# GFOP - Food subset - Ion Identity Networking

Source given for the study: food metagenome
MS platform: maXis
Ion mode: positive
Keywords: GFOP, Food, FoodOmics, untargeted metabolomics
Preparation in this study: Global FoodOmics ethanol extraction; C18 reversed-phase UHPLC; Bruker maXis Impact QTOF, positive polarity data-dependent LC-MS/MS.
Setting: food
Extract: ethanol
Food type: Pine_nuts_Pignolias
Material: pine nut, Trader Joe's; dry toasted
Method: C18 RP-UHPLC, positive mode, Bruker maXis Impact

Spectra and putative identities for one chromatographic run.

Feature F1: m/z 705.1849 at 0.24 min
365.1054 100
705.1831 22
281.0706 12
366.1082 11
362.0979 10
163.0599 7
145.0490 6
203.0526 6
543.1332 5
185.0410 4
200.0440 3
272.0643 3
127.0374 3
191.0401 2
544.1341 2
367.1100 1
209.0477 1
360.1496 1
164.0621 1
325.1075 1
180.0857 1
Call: Ion C28H32F3N4O14+; neutral C28H31F3N4O14, RDBE 14; structure open.
Fragment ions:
163.0599 C6H11O5+
705.1831 C28H32F3N4O14+ precursor

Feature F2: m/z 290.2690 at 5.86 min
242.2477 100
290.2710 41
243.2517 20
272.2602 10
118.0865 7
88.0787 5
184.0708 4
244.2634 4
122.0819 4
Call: Likely formula C16H35NO3 ([M+H]+, ion C16H36NO3+).
Fragment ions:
118.0865 C5H12NO2+
122.0819 C4H12NO3+
242.2477 C15H32NO+ (CH4O2 lost)
244.2634 C15H34NO+ (CH2O2 lost)
272.2602 C16H34NO2+ (H2O lost)
290.2710 C16H36NO3+ precursor
Chance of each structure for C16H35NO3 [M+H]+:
N,N-bis(2-hydroxyethyl)dodecan-1-amine oxide, CCCCCCCCCCCC[N+]([O-])(CCO)CCO (0.46)
not listed (0.54)

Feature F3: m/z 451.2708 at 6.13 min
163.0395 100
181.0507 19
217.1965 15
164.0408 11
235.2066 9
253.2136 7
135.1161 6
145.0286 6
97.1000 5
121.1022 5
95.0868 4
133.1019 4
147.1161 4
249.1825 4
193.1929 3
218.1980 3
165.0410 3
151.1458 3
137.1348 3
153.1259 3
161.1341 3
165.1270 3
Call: Likely formula C25H38O7 ([M+H]+, ion C25H39O7+).
Fragment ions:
121.1022 C9H13+
133.1019 C10H13+
145.0286 C9H5O2+
163.0395 C9H7O3+
181.0507 C9H9O4+
217.1965 C16H25+
235.2066 C16H27O+
Chance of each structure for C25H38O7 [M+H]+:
O=C(O)CCCCCCCCC(CCCCCCO)OC(=O)C=Cc1ccc(O)c(O)c1 (in silico) (0.11)
not listed (0.89)

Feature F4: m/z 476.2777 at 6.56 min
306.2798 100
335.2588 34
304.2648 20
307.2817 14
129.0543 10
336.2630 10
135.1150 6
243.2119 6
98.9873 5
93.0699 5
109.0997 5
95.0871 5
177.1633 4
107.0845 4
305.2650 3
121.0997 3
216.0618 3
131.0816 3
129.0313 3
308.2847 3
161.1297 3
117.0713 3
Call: Level 3: LPE 18:3 | C23H42NO7P | [M+H]+. Double-bond position and branching are not determined.
Fragment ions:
93.0699 C7H9+
129.0543 C6H9O3+
177.1633 C13H21+
243.2119 C18H27+
304.2648 C20H34NO+
306.2798 C20H36NO+
335.2588 C21H35O3+

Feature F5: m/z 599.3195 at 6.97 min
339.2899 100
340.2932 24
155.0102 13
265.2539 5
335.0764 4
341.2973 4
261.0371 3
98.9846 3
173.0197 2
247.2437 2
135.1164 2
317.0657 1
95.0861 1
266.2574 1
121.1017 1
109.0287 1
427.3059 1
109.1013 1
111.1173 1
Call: Likely formula C27H51O12P ([M+H]+, ion C27H52O12P+). Likely class: Glycerophospholipids.
Fragment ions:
155.0102 C3H8O5P+
265.2539 C18H33O+
339.2899 C21H39O3+

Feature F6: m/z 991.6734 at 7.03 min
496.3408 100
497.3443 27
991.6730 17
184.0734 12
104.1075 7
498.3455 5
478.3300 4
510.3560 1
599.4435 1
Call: Ion formula C48H101N2O14P2+; adduct and structure open.
Fragment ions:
104.1075 C5H14NO+
184.0734 C5H15NO4P+
496.3408 C24H51NO7P+
991.6730 C48H101N2O14P2+ precursor

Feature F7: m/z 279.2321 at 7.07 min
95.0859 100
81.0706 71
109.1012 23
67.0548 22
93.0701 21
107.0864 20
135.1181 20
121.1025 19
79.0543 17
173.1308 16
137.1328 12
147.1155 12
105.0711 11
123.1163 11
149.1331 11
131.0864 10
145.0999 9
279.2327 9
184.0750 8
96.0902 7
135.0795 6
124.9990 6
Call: Ion formula C18H31O2+; adduct and structure open. Likely class: Fatty Acyls.
Fragment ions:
67.0548 C5H7+
79.0543 C6H7+
81.0706 C6H9+
93.0701 C7H9+
95.0859 C7H11+
105.0711 C8H9+
107.0864 C8H11+
109.1012 C8H13+
123.1163 C9H15+
131.0864 C10H11+
135.1181 C10H15+
137.1328 C10H17+
149.1331 C11H17+
279.2327 C18H31O2+ precursor

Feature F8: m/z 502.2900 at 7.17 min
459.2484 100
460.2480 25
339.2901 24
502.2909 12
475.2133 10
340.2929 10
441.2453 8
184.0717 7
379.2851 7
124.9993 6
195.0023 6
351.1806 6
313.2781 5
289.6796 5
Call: Likely formula C23H46NO7P ([M+Na]+, ion C23H46NNaO7P+). Likely class: Glycerophospholipids.
Fragment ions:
339.2901 C21H39O3+
459.2484 C21H41NaO7P+ (C2H5N lost)
502.2909 C23H46NNaO7P+ precursor

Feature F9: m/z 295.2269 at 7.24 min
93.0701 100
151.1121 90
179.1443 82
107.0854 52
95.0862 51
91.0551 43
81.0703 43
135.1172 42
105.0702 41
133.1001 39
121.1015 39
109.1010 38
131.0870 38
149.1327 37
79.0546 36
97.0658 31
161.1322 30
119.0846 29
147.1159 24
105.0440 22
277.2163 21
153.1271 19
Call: Ion formula C18H31O3+; adduct and structure open.
Fragment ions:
79.0546 C6H7+
81.0703 C6H9+
91.0551 C7H7+
93.0701 C7H9+
95.0862 C7H11+
97.0658 C6H9O+
105.0702 C8H9+
107.0854 C8H11+
109.1010 C8H13+
121.1015 C9H13+
135.1172 C10H15+
149.1327 C11H17+
151.1121 C10H15O+
153.1271 C10H17O+
161.1322 C12H17+
179.1443 C12H19O+
277.2163 C18H29O2+ (H2O lost)

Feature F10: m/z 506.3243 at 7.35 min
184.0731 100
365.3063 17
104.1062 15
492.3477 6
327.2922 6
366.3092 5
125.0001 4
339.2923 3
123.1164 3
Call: Ion formula C25H49NO7P+; adduct and structure open.
Fragment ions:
125.0001 C2H6O4P+
184.0731 C5H15NO4P+
365.3063 C23H41O3+

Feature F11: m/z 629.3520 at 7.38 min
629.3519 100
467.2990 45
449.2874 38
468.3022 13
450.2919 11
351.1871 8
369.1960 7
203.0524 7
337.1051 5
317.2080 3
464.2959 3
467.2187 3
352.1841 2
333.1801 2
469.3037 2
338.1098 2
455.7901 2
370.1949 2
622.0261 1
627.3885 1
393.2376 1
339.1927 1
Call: Likely formula C30H54O12 ([M+Na]+, ion C30H54NaO12+).
Fragment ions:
203.0524 C6H12NaO6+
449.2874 C24H42NaO6+
467.2990 C24H44NaO7+
629.3519 C30H54NaO12+ precursor
Chance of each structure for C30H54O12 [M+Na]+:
CCCCCCCCC=CCCCCCCCC(=O)OCC1OC(CO)(OC2OC(CO)C(O)C(O)C2O)C(O)C1O (0.08)
CCCCCCCCC=CCCCCCCCC(=O)OC1C(O)C(CO)OC1(CO)OC1OC(CO)C(O)C(O)C1O (0.07)
CCCCCCCCC=CCCCCCCCC(=O)OCC1OC(OC2OC(CO)C(O)C(O)C2O)C(O)C(O)C1O (0.06)
CCCCCCCCC=CCCCCCCCC(=O)OCC1(OC2OC(CO)C(O)C(O)C2O)OC(CO)C(O)C1O (0.03)
not listed (0.76)

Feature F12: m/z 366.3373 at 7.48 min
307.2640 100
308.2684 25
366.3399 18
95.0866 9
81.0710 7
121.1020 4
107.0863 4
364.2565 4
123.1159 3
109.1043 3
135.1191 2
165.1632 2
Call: Likely formula C23H44NO2 ([M]+, ion C23H44NO2+).
Fragment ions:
81.0710 C6H9+
95.0866 C7H11+
121.1020 C9H13+
307.2640 C20H35O2+ (C3H9N lost)
366.3399 C23H44NO2+ precursor

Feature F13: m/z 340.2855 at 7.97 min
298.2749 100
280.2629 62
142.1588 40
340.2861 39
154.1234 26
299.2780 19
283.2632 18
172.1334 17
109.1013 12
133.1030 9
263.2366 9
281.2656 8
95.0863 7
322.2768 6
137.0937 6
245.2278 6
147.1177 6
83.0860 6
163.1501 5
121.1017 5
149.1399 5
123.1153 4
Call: Ion formula C20H38NO3+; adduct and structure open.
Fragment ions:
83.0860 C6H11+
95.0863 C7H11+
109.1013 C8H13+
121.1017 C9H13+
142.1588 C9H20N+
147.1177 C11H15+
154.1234 C9H16NO+
172.1334 C9H18NO2+
245.2278 C18H29+ (C2H9NO3 lost)
263.2366 C18H31O+ (C2H7NO2 lost)
283.2632 C18H35O2+ (C2H3NO lost)
298.2749 C18H36NO2+ (C2H2O lost)
340.2861 C20H38NO3+ precursor

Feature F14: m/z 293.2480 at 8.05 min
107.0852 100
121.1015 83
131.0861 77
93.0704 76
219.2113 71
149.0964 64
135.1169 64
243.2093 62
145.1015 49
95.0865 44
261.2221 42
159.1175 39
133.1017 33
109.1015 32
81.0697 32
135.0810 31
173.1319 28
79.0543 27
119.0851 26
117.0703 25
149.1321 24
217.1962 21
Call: Ion formula C19H33O2+; adduct and structure open.
Fragment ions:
79.0543 C6H7+
81.0697 C6H9+
93.0704 C7H9+
95.0865 C7H11+
107.0852 C8H11+
109.1015 C8H13+
117.0703 C9H9+
119.0851 C9H11+
121.1015 C9H13+
131.0861 C10H11+
133.1017 C10H13+
135.0810 C9H11O+
135.1169 C10H15+
145.1015 C11H13+
149.0964 C10H13O+
149.1321 C11H17+
159.1175 C12H15+
217.1962 C16H25+ (C3H8O2 lost)
219.2113 C16H27+ (C3H6O2 lost)
261.2221 C18H29O+ (CH4O lost)

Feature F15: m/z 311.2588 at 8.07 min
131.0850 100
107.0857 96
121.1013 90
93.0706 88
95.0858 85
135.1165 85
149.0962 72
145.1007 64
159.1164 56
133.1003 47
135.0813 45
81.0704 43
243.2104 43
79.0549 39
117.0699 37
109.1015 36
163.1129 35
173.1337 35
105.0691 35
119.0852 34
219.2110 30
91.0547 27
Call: Ion formula C19H35O3+; adduct and structure open.
Fragment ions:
79.0549 C6H7+
81.0704 C6H9+
91.0547 C7H7+
93.0706 C7H9+
95.0858 C7H11+
107.0857 C8H11+
109.1015 C8H13+
117.0699 C9H9+
119.0852 C9H11+
121.1013 C9H13+
131.0850 C10H11+
135.0813 C9H11O+
135.1165 C10H15+
145.1007 C11H13+
149.0962 C10H13O+
159.1164 C12H15+
163.1129 C11H15O+
219.2110 C16H27+ (C3H8O3 lost)
243.2104 C18H27+ (CH8O3 lost)

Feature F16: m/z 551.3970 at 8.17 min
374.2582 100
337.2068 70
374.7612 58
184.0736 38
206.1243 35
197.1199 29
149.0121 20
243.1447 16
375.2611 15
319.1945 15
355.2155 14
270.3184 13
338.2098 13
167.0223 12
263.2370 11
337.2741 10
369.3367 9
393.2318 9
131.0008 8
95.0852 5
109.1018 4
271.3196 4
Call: Not annotated.

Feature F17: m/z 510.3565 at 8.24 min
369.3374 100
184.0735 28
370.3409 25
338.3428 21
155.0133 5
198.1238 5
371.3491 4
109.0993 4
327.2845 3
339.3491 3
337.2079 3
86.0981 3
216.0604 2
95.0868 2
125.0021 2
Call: Ion formula C25H53NO7P+; adduct and structure open.
Fragment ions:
184.0735 C5H15NO4P+
338.3428 C22H44NO+
369.3374 C23H45O3+

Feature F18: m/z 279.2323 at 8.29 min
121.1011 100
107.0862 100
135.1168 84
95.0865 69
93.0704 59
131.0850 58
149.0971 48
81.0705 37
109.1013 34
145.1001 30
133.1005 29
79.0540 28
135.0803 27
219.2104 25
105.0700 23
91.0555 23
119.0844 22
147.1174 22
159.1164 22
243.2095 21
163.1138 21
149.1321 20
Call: Ion formula C18H31O2+; adduct and structure open.
Fragment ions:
79.0540 C6H7+
81.0705 C6H9+
93.0704 C7H9+
95.0865 C7H11+
105.0700 C8H9+
107.0862 C8H11+
109.1013 C8H13+
121.1011 C9H13+
131.0850 C10H11+
135.0803 C9H11O+
135.1168 C10H15+
147.1174 C11H15+
149.0971 C10H13O+
149.1321 C11H17+
219.2104 C16H27+ (C2H4O2 lost)

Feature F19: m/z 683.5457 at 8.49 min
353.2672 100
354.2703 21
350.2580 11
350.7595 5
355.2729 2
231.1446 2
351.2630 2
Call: Ion formula C38H76NaO8+; adduct and structure open.
Fragment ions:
353.2672 C19H38NaO4+

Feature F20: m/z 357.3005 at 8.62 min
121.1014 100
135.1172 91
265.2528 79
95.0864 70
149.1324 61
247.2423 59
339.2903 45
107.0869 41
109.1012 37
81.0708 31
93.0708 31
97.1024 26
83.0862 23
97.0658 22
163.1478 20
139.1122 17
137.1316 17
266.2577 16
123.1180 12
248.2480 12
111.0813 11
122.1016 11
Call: C21H40O4, seen as [M+H]+: MG 18:1.
Fragment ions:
81.0708 C6H9+
83.0862 C6H11+
93.0708 C7H9+
95.0864 C7H11+
97.0658 C6H9O+
97.1024 C7H13+
109.1012 C8H13+
111.0813 C7H11O+
121.1014 C9H13+
123.1180 C9H15+
135.1172 C10H15+
139.1122 C9H15O+
149.1324 C11H17+
163.1478 C12H19+
247.2423 C18H31+
265.2528 C18H33O+ (C3H8O3 lost)
339.2903 C21H39O3+ (H2O lost)

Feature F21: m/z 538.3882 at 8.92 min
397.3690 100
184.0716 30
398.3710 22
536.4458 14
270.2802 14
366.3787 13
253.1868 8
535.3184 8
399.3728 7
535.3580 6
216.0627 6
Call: Formula only (level 4): ion C27H57NO7P+; adduct uncertain.
Fragment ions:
270.2802 C17H36NO+
397.3690 C25H49O3+

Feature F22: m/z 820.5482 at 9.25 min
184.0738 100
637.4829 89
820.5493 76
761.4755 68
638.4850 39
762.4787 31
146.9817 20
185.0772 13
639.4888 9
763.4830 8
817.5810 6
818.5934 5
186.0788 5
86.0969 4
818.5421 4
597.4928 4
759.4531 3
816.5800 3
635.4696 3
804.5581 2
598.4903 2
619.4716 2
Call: Ion formula C44H80NNaO9P+; adduct and structure open.
Fragment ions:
86.0969 C5H12N+
146.9817 C2H5NaO4P+
761.4755 C41H71NaO9P+ (C3H9N lost)
820.5493 C44H80NNaO9P+ precursor

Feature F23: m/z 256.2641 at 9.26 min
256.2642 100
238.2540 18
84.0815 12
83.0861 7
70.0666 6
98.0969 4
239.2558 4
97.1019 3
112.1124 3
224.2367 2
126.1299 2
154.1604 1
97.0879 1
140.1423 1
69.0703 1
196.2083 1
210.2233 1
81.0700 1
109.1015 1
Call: Likely formula C16H33NO ([M+H]+, ion C16H34NO+).
Fragment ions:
69.0703 C5H9+
81.0700 C6H9+
83.0861 C6H11+
84.0815 C5H10N+
97.1019 C7H13+
98.0969 C6H12N+
109.1015 C8H13+
112.1124 C7H14N+
154.1604 C10H20N+
238.2540 C16H32N+ (H2O lost)
256.2642 C16H34NO+ precursor

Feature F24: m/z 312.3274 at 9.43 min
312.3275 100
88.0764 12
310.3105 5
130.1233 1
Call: Likely formula C20H41NO ([M+H]+, ion C20H42NO+).
Fragment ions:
88.0764 C4H10NO+
130.1233 C7H16NO+
312.3275 C20H42NO+ precursor

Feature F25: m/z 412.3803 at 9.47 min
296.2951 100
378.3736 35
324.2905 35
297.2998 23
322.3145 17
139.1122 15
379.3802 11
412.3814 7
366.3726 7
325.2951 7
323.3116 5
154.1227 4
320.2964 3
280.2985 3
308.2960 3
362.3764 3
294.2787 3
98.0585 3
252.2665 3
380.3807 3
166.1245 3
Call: Likely formula C25H49NO3 ([M+H]+, ion C25H50NO3+).
Fragment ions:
139.1122 C9H15O+
296.2951 C19H38NO+
324.2905 C20H38NO2+ (C5H12O lost)
366.3726 C24H48NO+ (CH2O2 lost)
412.3814 C25H50NO3+ precursor
